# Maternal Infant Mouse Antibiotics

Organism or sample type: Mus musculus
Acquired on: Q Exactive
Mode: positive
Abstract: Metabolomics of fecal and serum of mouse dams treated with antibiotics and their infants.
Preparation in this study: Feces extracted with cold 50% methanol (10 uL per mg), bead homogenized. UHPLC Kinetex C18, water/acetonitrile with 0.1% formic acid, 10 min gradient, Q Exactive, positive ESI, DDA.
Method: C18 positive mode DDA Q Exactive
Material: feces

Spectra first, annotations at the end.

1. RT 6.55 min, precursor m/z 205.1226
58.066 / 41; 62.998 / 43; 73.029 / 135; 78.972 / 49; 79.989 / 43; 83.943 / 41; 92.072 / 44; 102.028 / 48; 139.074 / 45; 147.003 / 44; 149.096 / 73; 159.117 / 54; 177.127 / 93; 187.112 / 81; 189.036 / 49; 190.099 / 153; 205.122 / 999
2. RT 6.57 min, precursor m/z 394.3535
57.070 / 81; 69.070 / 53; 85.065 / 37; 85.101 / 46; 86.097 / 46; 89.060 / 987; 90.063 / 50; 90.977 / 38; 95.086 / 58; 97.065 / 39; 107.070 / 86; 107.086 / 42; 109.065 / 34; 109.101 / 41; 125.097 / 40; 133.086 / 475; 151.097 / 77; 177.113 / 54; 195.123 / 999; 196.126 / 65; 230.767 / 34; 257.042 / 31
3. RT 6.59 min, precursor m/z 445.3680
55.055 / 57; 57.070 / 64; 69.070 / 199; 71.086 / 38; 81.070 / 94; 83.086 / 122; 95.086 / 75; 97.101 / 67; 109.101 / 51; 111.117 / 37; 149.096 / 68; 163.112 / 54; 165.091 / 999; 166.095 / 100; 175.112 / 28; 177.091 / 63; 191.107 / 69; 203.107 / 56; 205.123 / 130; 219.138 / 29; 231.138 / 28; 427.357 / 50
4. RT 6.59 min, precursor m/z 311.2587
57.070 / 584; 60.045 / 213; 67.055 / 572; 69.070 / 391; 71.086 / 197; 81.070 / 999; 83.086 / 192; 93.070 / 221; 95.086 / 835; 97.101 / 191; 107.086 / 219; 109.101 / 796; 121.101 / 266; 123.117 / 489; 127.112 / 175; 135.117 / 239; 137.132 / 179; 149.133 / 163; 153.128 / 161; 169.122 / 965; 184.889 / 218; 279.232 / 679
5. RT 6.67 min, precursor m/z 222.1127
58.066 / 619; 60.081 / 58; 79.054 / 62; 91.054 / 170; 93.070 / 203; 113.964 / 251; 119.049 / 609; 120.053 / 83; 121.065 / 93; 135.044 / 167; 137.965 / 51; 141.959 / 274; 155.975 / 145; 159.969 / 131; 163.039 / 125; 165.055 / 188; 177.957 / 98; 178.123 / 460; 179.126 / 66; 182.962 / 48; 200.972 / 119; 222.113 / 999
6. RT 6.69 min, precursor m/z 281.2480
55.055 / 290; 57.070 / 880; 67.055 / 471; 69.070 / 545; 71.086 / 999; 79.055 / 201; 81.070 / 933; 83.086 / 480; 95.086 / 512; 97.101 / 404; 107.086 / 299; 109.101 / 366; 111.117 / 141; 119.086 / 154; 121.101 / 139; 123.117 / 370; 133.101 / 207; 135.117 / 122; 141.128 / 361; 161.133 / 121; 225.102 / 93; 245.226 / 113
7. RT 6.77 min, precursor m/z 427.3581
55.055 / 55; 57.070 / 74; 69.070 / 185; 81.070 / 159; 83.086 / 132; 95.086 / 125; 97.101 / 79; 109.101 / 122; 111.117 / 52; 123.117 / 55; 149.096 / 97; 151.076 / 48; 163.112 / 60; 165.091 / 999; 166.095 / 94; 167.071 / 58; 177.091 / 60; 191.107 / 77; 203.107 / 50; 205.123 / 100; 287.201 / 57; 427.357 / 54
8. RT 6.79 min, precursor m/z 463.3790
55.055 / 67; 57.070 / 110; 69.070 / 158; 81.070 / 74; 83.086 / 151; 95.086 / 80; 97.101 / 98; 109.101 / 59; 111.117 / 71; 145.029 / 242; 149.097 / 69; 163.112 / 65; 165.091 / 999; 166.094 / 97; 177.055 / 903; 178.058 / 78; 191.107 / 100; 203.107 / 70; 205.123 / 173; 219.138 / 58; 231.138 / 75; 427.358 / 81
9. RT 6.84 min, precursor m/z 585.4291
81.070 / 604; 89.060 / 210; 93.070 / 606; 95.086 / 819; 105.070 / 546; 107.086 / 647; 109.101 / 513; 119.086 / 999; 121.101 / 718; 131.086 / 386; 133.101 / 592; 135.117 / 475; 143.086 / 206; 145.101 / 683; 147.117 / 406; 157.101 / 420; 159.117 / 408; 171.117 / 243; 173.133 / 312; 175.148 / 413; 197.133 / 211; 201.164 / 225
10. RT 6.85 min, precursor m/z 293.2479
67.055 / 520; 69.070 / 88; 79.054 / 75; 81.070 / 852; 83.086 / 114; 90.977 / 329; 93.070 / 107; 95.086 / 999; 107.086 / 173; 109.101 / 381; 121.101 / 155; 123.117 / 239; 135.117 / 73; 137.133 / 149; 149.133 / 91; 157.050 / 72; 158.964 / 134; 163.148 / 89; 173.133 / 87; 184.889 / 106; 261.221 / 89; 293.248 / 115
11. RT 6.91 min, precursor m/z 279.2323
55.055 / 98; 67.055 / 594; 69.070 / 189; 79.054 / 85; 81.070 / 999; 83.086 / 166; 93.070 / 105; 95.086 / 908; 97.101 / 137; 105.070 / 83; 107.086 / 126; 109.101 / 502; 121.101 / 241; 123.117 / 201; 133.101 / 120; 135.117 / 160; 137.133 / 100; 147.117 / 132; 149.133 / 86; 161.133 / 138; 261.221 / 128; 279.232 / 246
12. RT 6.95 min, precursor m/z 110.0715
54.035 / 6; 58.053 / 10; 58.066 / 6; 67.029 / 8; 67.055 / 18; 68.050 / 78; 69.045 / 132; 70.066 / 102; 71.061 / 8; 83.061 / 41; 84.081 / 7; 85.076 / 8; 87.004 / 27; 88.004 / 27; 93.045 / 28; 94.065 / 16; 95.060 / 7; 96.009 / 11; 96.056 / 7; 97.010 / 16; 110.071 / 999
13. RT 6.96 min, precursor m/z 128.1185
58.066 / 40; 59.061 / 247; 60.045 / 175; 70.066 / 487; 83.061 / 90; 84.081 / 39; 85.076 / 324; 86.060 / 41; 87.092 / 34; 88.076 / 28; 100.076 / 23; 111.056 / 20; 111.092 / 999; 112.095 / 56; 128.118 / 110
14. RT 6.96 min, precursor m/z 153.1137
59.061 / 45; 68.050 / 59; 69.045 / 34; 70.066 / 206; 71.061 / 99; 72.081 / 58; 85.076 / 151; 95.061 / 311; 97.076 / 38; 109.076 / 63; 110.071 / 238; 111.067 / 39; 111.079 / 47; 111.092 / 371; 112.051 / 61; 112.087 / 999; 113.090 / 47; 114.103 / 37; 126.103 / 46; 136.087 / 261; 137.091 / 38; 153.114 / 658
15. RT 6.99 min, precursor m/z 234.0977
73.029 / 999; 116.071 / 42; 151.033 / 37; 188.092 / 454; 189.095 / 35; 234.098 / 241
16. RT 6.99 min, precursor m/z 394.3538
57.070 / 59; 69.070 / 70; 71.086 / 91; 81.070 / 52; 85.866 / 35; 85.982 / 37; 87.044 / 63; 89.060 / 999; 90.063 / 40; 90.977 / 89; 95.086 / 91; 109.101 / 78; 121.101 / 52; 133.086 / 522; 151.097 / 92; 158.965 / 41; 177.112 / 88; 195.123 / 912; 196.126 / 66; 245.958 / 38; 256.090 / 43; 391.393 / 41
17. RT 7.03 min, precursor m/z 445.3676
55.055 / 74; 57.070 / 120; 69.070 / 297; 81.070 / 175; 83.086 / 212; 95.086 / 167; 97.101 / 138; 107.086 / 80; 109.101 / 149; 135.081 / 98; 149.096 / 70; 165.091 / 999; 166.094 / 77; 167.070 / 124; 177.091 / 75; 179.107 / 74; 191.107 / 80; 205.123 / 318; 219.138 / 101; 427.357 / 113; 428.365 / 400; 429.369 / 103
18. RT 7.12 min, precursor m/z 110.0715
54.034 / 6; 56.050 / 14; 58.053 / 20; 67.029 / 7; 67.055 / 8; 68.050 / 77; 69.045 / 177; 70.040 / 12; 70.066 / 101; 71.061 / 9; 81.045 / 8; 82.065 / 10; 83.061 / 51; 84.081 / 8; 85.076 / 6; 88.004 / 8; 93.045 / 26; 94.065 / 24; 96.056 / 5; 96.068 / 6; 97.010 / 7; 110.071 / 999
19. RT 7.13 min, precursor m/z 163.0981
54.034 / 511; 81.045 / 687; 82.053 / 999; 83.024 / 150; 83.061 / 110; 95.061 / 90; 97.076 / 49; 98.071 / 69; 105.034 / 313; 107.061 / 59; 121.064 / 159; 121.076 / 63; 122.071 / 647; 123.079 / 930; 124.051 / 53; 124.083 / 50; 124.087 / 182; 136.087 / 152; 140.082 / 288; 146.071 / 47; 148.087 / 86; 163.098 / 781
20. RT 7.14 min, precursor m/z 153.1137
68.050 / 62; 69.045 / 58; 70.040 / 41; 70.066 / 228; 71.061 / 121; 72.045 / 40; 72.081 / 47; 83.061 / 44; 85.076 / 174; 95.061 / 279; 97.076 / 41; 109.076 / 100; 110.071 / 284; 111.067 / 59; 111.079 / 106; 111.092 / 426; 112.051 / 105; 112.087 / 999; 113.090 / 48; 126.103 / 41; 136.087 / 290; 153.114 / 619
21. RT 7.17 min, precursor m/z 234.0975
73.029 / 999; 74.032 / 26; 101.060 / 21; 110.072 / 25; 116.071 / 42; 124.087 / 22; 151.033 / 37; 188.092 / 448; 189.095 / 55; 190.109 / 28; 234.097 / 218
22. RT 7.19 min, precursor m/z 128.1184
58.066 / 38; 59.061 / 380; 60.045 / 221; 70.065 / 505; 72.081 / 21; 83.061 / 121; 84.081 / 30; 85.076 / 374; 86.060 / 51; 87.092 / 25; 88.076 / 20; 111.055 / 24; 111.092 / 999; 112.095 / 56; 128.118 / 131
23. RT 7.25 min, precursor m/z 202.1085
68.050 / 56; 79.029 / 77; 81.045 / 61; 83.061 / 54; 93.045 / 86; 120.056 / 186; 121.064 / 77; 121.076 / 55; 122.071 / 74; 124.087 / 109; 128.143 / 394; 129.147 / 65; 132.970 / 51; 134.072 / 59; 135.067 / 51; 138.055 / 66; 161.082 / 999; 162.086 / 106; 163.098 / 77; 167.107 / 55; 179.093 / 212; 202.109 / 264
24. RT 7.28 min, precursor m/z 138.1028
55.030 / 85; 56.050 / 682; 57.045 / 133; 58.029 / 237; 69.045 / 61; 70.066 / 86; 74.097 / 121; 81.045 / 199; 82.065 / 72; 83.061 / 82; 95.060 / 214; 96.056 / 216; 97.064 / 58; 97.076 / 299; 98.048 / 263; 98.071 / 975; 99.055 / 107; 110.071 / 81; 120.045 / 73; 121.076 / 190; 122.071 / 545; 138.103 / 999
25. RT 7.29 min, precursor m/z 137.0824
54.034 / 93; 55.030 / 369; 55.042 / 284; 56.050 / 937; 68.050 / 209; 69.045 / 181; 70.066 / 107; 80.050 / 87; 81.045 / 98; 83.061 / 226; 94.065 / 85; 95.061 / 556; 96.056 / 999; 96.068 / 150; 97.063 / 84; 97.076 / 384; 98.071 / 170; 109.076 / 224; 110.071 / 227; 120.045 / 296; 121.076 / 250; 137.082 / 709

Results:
1 (205.1226): The ion is C13H17O2+.
Possible structures for C13H16O2 [M+H]+ (probability): 2,6,7-trimethyl-5,8-dihydronaphthalene-1,4-diol, CC1=C(C)Cc2c(O)c(C)cc(O)c2C1 (0.06) | 4,5a,6,9,9a,9b-hexahydro-1H-dibenzofuran-4a-carbaldehyde, O=CC12CC=CCC1C1CC=CCC1O2 (0.05) | something else (0.89)
Fragment ions: m/z 205.122 C13H17O2+ (precursor) | m/z 190.099 C12H14O2+• | m/z 187.112 C13H15O+ loss of H2O | m/z 177.127 C12H17O+ loss of CO | m/z 159.117 C12H15+ loss of CH2O2 | m/z 149.096 C10H13O+ loss of C3H4O | m/z 79.989 C4O2+• | m/z 73.029 C3H5O2+
2 (394.3535): Likely formula C21H44O5 ([M+NH4]+, ion C21H48NO5+). Likely class: Organooxygen compounds.
Possible structures for C21H44O5 [M+NH4]+ (probability): 2-[2-[2-(2-tridecoxyethoxy)ethoxy]ethoxy]ethanol, CCCCCCCCCCCCCOCCOCCOCCOCCO (0.13) | 2-[2-[2-(2-tridecan-7-yloxyethoxy)ethoxy]ethoxy]ethanol, CCCCCCC(CCCCCC)OCCOCCOCCOCCO (0.06) | CCCCCCCCCCCC(C)OCCOCCOCCOCCO (in silico) (0.04) | something else (0.77)
Fragment ions: m/z 195.123 C8H19O5+ | m/z 151.097 C6H15O4+ | m/z 109.101 C8H13+ | m/z 107.086 C8H11+ | m/z 107.070 C4H11O3+ | m/z 95.086 C7H11+ | m/z 85.101 C6H13+ | m/z 69.070 C5H9+ | m/z 57.070 C4H9+
3 (445.3680): The ion is C29H49O3+. Likely class: Prenol lipids.
Fragment ions: m/z 427.357 C29H47O2+ loss of H2O | m/z 205.123 C13H17O2+ | m/z 203.107 C13H15O2+ | m/z 191.107 C12H15O2+ | m/z 177.091 C11H13O2+ | m/z 165.091 C10H13O2+ | m/z 163.112 C11H15O+ | m/z 149.096 C10H13O+ | m/z 109.101 C8H13+ | m/z 97.101 C7H13+ | m/z 95.086 C7H11+ | m/z 83.086 C6H11+ | m/z 81.070 C6H9+ | m/z 69.070 C5H9+ | m/z 57.070 C4H9+ | m/z 55.055 C4H7+
4 (311.2587): The ion is C19H35O3+. Likely class: Fatty Acyls.
Fragment ions: m/z 279.232 C18H31O2+ loss of CH4O | m/z 169.122 C10H17O2+ | m/z 153.128 C10H17O+ | m/z 149.133 C11H17+ | m/z 137.132 C10H17+ | m/z 135.117 C10H15+ | m/z 127.112 C8H15O+ | m/z 123.117 C9H15+ | m/z 109.101 C8H13+ | m/z 107.086 C8H11+ | m/z 97.101 C7H13+ | m/z 95.086 C7H11+ | m/z 93.070 C7H9+ | m/z 83.086 C6H11+ | m/z 81.070 C6H9+ | m/z 71.086 C5H11+ | m/z 69.070 C5H9+ | m/z 67.055 C5H7+ | m/z 57.070 C4H9+
5 (222.1127): The ion is C12H16NO3+.
Fragment ions: m/z 222.113 C12H16NO3+ (precursor) | m/z 178.123 C11H16NO+ loss of CO2 | m/z 165.055 C9H9O3+ loss of C3H7N | m/z 163.039 C9H7O3+ loss of C3H9N | m/z 135.044 C8H7O2+ loss of C4H9NO | m/z 121.065 C8H9O+ | m/z 119.049 C8H7O+ | m/z 93.070 C7H9+ | m/z 91.054 C7H7+ | m/z 79.054 C6H7+ | m/z 60.081 C3H10N+ | m/z 58.066 C3H8N+
6 (281.2480): The ion is C18H33O2+. Likely class: Fatty Acyls.
Fragment ions: m/z 245.226 C18H29+ loss of 2 H2O | m/z 141.128 C9H17O+ | m/z 135.117 C10H15+ | m/z 133.101 C10H13+ | m/z 123.117 C9H15+ | m/z 119.086 C9H11+ | m/z 111.117 C8H15+ | m/z 109.101 C8H13+ | m/z 107.086 C8H11+ | m/z 97.101 C7H13+ | m/z 95.086 C7H11+ | m/z 83.086 C6H11+ | m/z 81.070 C6H9+ | m/z 79.055 C6H7+ | m/z 71.086 C5H11+ | m/z 69.070 C5H9+ | m/z 67.055 C5H7+ | m/z 57.070 C4H9+ | m/z 55.055 C4H7+
7 (427.3581): Likely formula C29H46O2 ([M+H]+, ion C29H47O2+). Likely class: Prenol lipids.
Possible structures for C29H46O2 [M+H]+ (probability): CC(C)=CCCC(C)=CCCC(C)CCCC1(C)CCc2c(C)c(O)c(C)c(C)c2O1 (0.49) | something else (0.51)
Fragment ions: m/z 427.357 C29H47O2+ (precursor) | m/z 287.201 C19H27O2+ | m/z 205.123 C13H17O2+ | m/z 203.107 C13H15O2+ | m/z 191.107 C12H15O2+ | m/z 177.091 C11H13O2+ | m/z 165.091 C10H13O2+ | m/z 163.112 C11H15O+ | m/z 151.076 C9H11O2+ | m/z 149.096 C10H13O+ | m/z 123.117 C9H15+ | m/z 111.117 C8H15+ | m/z 109.101 C8H13+ | m/z 97.101 C7H13+ | m/z 95.086 C7H11+ | m/z 83.086 C6H11+ | m/z 81.070 C6H9+ | m/z 69.070 C5H9+ | m/z 57.070 C4H9+ | m/z 55.055 C4H7+
8 (463.3790): Likely formula C29H50O4 ([M+H]+, ion C29H51O4+).
Possible structures for C29H50O4 [M+H]+ (probability): Cc1c(C)c2c(c(C)c1O)CCC(C)(CCCC(C)CCCC(C)(O)CCCC(C)(C)O)O2 (0.17) | CC1=C(C)C(=O)C(CCC(C)(O)CCCC(C)CCCC(C)CCCC(C)CO)=C(C)C1=O (0.05) | Cc1c(C)c2c(c(C)c1O)CCC(C)(CCCC(C)CC(O)CC(C)CCCC(C)(C)O)O2 (0.05) | something else (0.73)
Fragment ions: m/z 427.358 C29H47O2+ loss of 2 H2O | m/z 231.138 C15H19O2+ | m/z 219.138 C14H19O2+ | m/z 205.123 C13H17O2+ | m/z 203.107 C13H15O2+ | m/z 191.107 C12H15O2+ | m/z 177.055 C10H9O3+ | m/z 165.091 C10H13O2+ | m/z 163.112 C11H15O+ | m/z 149.097 C10H13O+ | m/z 145.029 C9H5O2+ | m/z 111.117 C8H15+ | m/z 109.101 C8H13+ | m/z 97.101 C7H13+ | m/z 95.086 C7H11+ | m/z 83.086 C6H11+ | m/z 81.070 C6H9+ | m/z 69.070 C5H9+ | m/z 57.070 C4H9+ | m/z 55.055 C4H7+
9 (585.4291): Ion formula probably C40H57O3+. This ion alone may not settle the call.
Fragment ions: m/z 201.164 C15H21+ | m/z 197.133 C15H17+ | m/z 175.148 C13H19+ | m/z 173.133 C13H17+ | m/z 171.117 C13H15+ | m/z 159.117 C12H15+ | m/z 157.101 C12H13+ | m/z 147.117 C11H15+ | m/z 145.101 C11H13+ | m/z 143.086 C11H11+ | m/z 135.117 C10H15+ | m/z 133.101 C10H13+ | m/z 131.086 C10H11+ | m/z 119.086 C9H11+ | m/z 109.101 C8H13+ | m/z 107.086 C8H11+ | m/z 105.070 C8H9+ | m/z 95.086 C7H11+ | m/z 93.070 C7H9+ | m/z 81.070 C6H9+
10 (293.2479): The ion is C19H33O2+.
Fragment ions: m/z 293.248 C19H33O2+ (precursor) | m/z 261.221 C18H29O+ loss of CH4O | m/z 163.148 C12H19+ | m/z 149.133 C11H17+ | m/z 137.133 C10H17+ | m/z 135.117 C10H15+ | m/z 123.117 C9H15+ | m/z 109.101 C8H13+ | m/z 107.086 C8H11+ | m/z 95.086 C7H11+ | m/z 93.070 C7H9+ | m/z 83.086 C6H11+ | m/z 81.070 C6H9+ | m/z 79.054 C6H7+ | m/z 69.070 C5H9+ | m/z 67.055 C5H7+
11 (279.2323): The ion is C18H31O2+. Likely class: Fatty Acyls.
Fragment ions: m/z 279.232 C18H31O2+ (precursor) | m/z 261.221 C18H29O+ loss of H2O | m/z 161.133 C12H17+ | m/z 149.133 C11H17+ | m/z 147.117 C11H15+ | m/z 137.133 C10H17+ | m/z 135.117 C10H15+ | m/z 133.101 C10H13+ | m/z 123.117 C9H15+ | m/z 109.101 C8H13+ | m/z 107.086 C8H11+ | m/z 105.070 C8H9+ | m/z 97.101 C7H13+ | m/z 95.086 C7H11+ | m/z 93.070 C7H9+ | m/z 83.086 C6H11+ | m/z 81.070 C6H9+ | m/z 79.054 C6H7+ | m/z 69.070 C5H9+ | m/z 67.055 C5H7+ | m/z 55.055 C4H7+
12 (110.0715): The ion is C5H8N3+.
Fragment ions: m/z 110.071 C5H8N3+ (precursor) | m/z 96.056 C4H6N3+ loss of CH2 | m/z 93.045 C5H5N2+ loss of NH3 | m/z 83.061 C4H7N2+ loss of HCN | m/z 71.061 C3H7N2+ loss of C2HN | m/z 70.066 C4H8N+ loss of CN2 | m/z 69.045 C3H5N2+ loss of C2H3N | m/z 68.050 C4H6N+ loss of CH2N2 | m/z 67.029 C3H3N2+ loss of C2H5N | m/z 54.035 C3H4N+ loss of C2H4N2
13 (128.1185): The ion is C6H14N3+.
Possible structures for C6H13N3 [M+H]+ (probability): 2-(2-methyl-4,5-dihydroimidazol-1-yl)ethanamine, CC1=NCCN1CCN (0.10) | something else (0.90)
Fragment ions: m/z 128.118 C6H14N3+ (precursor) | m/z 111.092 C6H11N2+ loss of NH3 | m/z 85.076 C4H9N2+ loss of C2H5N | m/z 83.061 C4H7N2+ loss of C2H7N | m/z 70.066 C4H8N+ loss of C2H6N2 | m/z 59.061 C2H7N2+ loss of C4H7N | m/z 58.066 C3H8N+ loss of C3H6N2
14 (153.1137): The ion is C7H13N4+.
Fragment ions: m/z 153.114 C7H13N4+ (precursor) | m/z 136.087 C7H10N3+ loss of NH3 | m/z 126.103 C6H12N3+ loss of HCN | m/z 112.087 C5H10N3+ loss of C2H3N | m/z 111.092 C6H11N2+ loss of CH2N2 | m/z 110.071 C5H8N3+ loss of C2H5N | m/z 109.076 C6H9N2+ loss of CH4N2 | m/z 95.061 C5H7N2+ loss of C2H6N2 | m/z 85.076 C4H9N2+ loss of C3H4N2 | m/z 72.081 C4H10N+ loss of C3H3N3 | m/z 71.061 C3H7N2+ loss of C4H6N2 | m/z 70.066 C4H8N+ loss of C3H5N3 | m/z 68.050 C4H6N+ loss of C3H7N3 | m/z 59.061 C2H7N2+ loss of C5H6N2
15 (234.0977): The ion is C9H16NO6+.
Possible structures for C9H15NO6 [M+H]+ (probability): 2-[bis(2-formyloxyethyl)amino]ethyl formate, O=COCCN(CCOC=O)CCOC=O (0.42) | 3-[bis(2-formyloxyethyl)amino]propanoic acid, O=COCCN(CCOC=O)CCC(=O)O (0.05) | 3-[bis(2-carboxyethyl)amino]propanoic acid, O=C(O)CCN(CCC(=O)O)CCC(=O)O (0.04) | something else (0.49)
Fragment ions: m/z 234.098 C9H16NO6+ (precursor) | m/z 188.092 C8H14NO4+ loss of CH2O2 | m/z 116.071 C5H10NO2+ | m/z 73.029 C3H5O2+
16 (394.3538): Likely formula C21H44O5 ([M+NH4]+, ion C21H48NO5+). Likely class: Organooxygen compounds.
Possible structures for C21H44O5 [M+NH4]+ (probability): 2-[2-[2-(2-tridecoxyethoxy)ethoxy]ethoxy]ethanol, CCCCCCCCCCCCCOCCOCCOCCOCCO (0.13) | 2-[2-[2-(2-tridecan-7-yloxyethoxy)ethoxy]ethoxy]ethanol, CCCCCCC(CCCCCC)OCCOCCOCCOCCO (0.06) | CCCCCCCCCCCC(C)OCCOCCOCCOCCO (in silico) (0.04) | something else (0.77)
Fragment ions: m/z 195.123 C8H19O5+ | m/z 151.097 C6H15O4+ | m/z 109.101 C8H13+ | m/z 95.086 C7H11+ | m/z 87.044 C4H7O2+ | m/z 81.070 C6H9+ | m/z 71.086 C5H11+ | m/z 69.070 C5H9+ | m/z 57.070 C4H9+
17 (445.3676): The ion is C29H49O3+. Likely class: Prenol lipids.
Fragment ions: m/z 428.365 C29H48O2+• | m/z 427.357 C29H47O2+ loss of H2O | m/z 219.138 C14H19O2+ | m/z 205.123 C13H17O2+ | m/z 191.107 C12H15O2+ | m/z 179.107 C11H15O2+ | m/z 177.091 C11H13O2+ | m/z 167.070 C9H11O3+ | m/z 165.091 C10H13O2+ | m/z 149.096 C10H13O+ | m/z 135.081 C9H11O+ | m/z 109.101 C8H13+ | m/z 107.086 C8H11+ | m/z 97.101 C7H13+ | m/z 95.086 C7H11+ | m/z 83.086 C6H11+ | m/z 81.070 C6H9+ | m/z 69.070 C5H9+ | m/z 57.070 C4H9+ | m/z 55.055 C4H7+
18 (110.0715): The ion is C5H8N3+.
Fragment ions: m/z 110.071 C5H8N3+ (precursor) | m/z 93.045 C5H5N2+ loss of NH3 | m/z 83.061 C4H7N2+ loss of HCN | m/z 81.045 C4H5N2+ loss of CH3N | m/z 71.061 C3H7N2+ loss of C2HN | m/z 70.066 C4H8N+ loss of CN2 | m/z 69.045 C3H5N2+ loss of C2H3N | m/z 68.050 C4H6N+ loss of CH2N2 | m/z 56.050 C3H6N+ loss of C2H2N2
19 (163.0981): The ion is C8H11N4+.
Fragment ions: m/z 163.098 C8H11N4+ (precursor) | m/z 146.071 C8H8N3+ loss of NH3 | m/z 136.087 C7H10N3+ loss of HCN | m/z 124.087 C6H10N3+ loss of C2HN | m/z 123.079 C6H9N3+• | m/z 122.071 C6H8N3+ loss of C2H3N | m/z 121.076 C7H9N2+ loss of CH2N2 | m/z 121.064 C6H7N3+• | m/z 107.061 C6H7N2+ loss of C2H4N2 | m/z 98.071 C4H8N3+ loss of C4H3N | m/z 97.076 C5H9N2+ loss of C3H2N2 | m/z 95.061 C5H7N2+ loss of C3H4N2 | m/z 83.061 C4H7N2+ loss of C4H4N2 | m/z 81.045 C4H5N2+ loss of C4H6N2 | m/z 54.034 C3H4N+
20 (153.1137): The ion is C7H13N4+.
Fragment ions: m/z 153.114 C7H13N4+ (precursor) | m/z 136.087 C7H10N3+ loss of NH3 | m/z 126.103 C6H12N3+ loss of HCN | m/z 112.087 C5H10N3+ loss of C2H3N | m/z 111.092 C6H11N2+ loss of CH2N2 | m/z 111.067 C4H7N4+ loss of C3H6 | m/z 110.071 C5H8N3+ loss of C2H5N | m/z 109.076 C6H9N2+ loss of CH4N2 | m/z 97.076 C5H9N2+ loss of C2H4N2 | m/z 95.061 C5H7N2+ loss of C2H6N2 | m/z 85.076 C4H9N2+ loss of C3H4N2 | m/z 83.061 C4H7N2+ loss of C3H6N2 | m/z 72.081 C4H10N+ loss of C3H3N3 | m/z 71.061 C3H7N2+ loss of C4H6N2 | m/z 70.066 C4H8N+ loss of C3H5N3 | m/z 69.045 C3H5N2+ loss of C4H8N2 | m/z 68.050 C4H6N+ loss of C3H7N3
21 (234.0975): The ion is C9H16NO6+. Likely class: Carboxylic acids and derivatives.
Possible structures for C9H15NO6 [M+H]+ (probability): 2-[bis(2-formyloxyethyl)amino]ethyl formate, O=COCCN(CCOC=O)CCOC=O (0.42) | 3-[bis(2-formyloxyethyl)amino]propanoic acid, O=COCCN(CCOC=O)CCC(=O)O (0.05) | 3-[bis(2-carboxyethyl)amino]propanoic acid, O=C(O)CCN(CCC(=O)O)CCC(=O)O (0.04) | something else (0.49)
Fragment ions: m/z 234.097 C9H16NO6+ (precursor) | m/z 188.092 C8H14NO4+ loss of CH2O2 | m/z 116.071 C5H10NO2+ | m/z 73.029 C3H5O2+
22 (128.1184): The ion is C6H14N3+.
Possible structures for C6H13N3 [M+H]+ (probability): 2-(2-methyl-4,5-dihydroimidazol-1-yl)ethanamine, CC1=NCCN1CCN (0.10) | something else (0.90)
Fragment ions: m/z 128.118 C6H14N3+ (precursor) | m/z 111.092 C6H11N2+ loss of NH3 | m/z 85.076 C4H9N2+ loss of C2H5N | m/z 83.061 C4H7N2+ loss of C2H7N | m/z 70.065 C4H8N+ loss of C2H6N2 | m/z 59.061 C2H7N2+ loss of C4H7N
23 (202.1085): The ion is C10H12N5+.
Fragment ions: m/z 202.109 C10H12N5+ (precursor) | m/z 163.098 C8H11N4+ loss of C2HN | m/z 161.082 C8H9N4+ loss of C2H3N | m/z 135.067 C6H7N4+ loss of C4H5N | m/z 134.072 C7H8N3+ loss of C3H4N2 | m/z 124.087 C6H10N3+ loss of C4H2N2 | m/z 122.071 C6H8N3+ loss of C4H4N2 | m/z 121.076 C7H9N2+ loss of C3H3N3 | m/z 120.056 C6H6N3+ loss of C4H6N2 | m/z 93.045 C5H5N2+ | m/z 83.061 C4H7N2+ | m/z 81.045 C4H5N2+ | m/z 79.029 C4H3N2+ | m/z 68.050 C4H6N+
24 (138.1028): The ion is C7H12N3+.
Fragment ions: m/z 138.103 C7H12N3+ (precursor) | m/z 122.071 C6H8N3+ loss of CH4 | m/z 121.076 C7H9N2+ loss of NH3 | m/z 110.071 C5H8N3+ loss of C2H4 | m/z 98.071 C4H8N3+ loss of C3H4 | m/z 97.076 C5H9N2+ loss of C2H3N | m/z 96.056 C4H6N3+ loss of C3H6 | m/z 95.060 C5H7N2+ loss of C2H5N | m/z 83.061 C4H7N2+ loss of C3H5N | m/z 82.065 C5H8N+ loss of C2H4N2 | m/z 81.045 C4H5N2+ loss of C3H7N | m/z 70.066 C4H8N+ loss of C3H4N2 | m/z 69.045 C3H5N2+ loss of C4H7N | m/z 57.045 C2H5N2+ loss of C5H7N | m/z 56.050 C3H6N+ loss of C4H6N2 | m/z 55.030 C2H3N2+ loss of C5H9N
25 (137.0824): The ion is C6H9N4+.
Fragment ions: m/z 137.082 C6H9N4+ (precursor) | m/z 110.071 C5H8N3+ loss of HCN | m/z 98.071 C4H8N3+ loss of C2HN | m/z 97.076 C5H9N2+ loss of CN2 | m/z 96.056 C4H6N3+ loss of C2H3N | m/z 95.061 C5H7N2+ loss of CH2N2 | m/z 83.061 C4H7N2+ loss of C2H2N2 | m/z 81.045 C4H5N2+ loss of C2H4N2 | m/z 80.050 C5H6N+ loss of CH3N3 | m/z 70.066 C4H8N+ loss of C2HN3 | m/z 69.045 C3H5N2+ loss of C3H4N2 | m/z 68.050 C4H6N+ loss of C2H3N3 | m/z 56.050 C3H6N+ loss of C3H3N3 | m/z 55.030 C2H3N2+ loss of C4H6N2 | m/z 54.034 C3H4N+ loss of C3H5N3
